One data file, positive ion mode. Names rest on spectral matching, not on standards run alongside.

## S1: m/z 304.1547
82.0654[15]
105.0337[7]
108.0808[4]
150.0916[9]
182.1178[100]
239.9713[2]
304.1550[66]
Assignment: [M+H]+ of Cocaine (C17H21NO4); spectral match. COC(=O)C1C(OC(=O)c2ccccc2)CC2CCC1N2C. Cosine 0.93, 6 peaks. It comes off at 3.2 min.

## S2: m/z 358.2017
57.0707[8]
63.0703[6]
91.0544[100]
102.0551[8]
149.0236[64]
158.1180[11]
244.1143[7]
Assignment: Ion formula C21H28NO4+; adduct and structure open. Class: Benzene and substituted derivatives. It comes off at 9.4 min.

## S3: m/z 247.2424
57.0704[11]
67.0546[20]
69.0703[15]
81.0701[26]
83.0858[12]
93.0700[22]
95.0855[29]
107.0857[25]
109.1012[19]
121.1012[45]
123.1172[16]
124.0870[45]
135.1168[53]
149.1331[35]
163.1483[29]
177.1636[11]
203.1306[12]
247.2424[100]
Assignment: Ion formula C18H31+; adduct and structure open. It comes off at 9.5 min.

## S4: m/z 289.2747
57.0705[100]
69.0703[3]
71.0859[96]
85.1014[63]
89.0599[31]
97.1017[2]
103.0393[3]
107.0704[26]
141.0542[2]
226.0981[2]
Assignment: Ion C17H37O3+, likely [M+H]+ of C17H36O3; structure open. It comes off at 9.7 min.
Ranked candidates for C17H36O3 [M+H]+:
2-(2-tridecoxyethoxy)ethanol, CCCCCCCCCCCCCOCCOCCO: 27%
none of these: 73%

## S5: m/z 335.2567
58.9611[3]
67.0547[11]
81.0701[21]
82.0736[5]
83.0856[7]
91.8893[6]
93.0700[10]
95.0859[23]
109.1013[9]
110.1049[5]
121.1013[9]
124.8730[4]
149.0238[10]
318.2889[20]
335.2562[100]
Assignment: Ion formula C19H36NaO3+; adduct and structure open. This ion alone may not settle the call. It comes off at 10.3 min.

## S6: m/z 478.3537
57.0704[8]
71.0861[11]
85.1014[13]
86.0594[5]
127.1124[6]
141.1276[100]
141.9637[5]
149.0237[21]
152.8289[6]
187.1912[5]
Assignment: Ion C28H48NO5+; neutral C28H47NO5, RDBE 6; structure open. It comes off at 10.3 min.

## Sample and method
Source: Mus musculus
Instrument: Q Exactive
Preparation in this study: Microflow LC on a Q Exactive.
Study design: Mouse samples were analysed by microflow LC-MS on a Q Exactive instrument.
Method: microflow LC, Q Exactive
Title: 07192021 samples QE data
MassIVE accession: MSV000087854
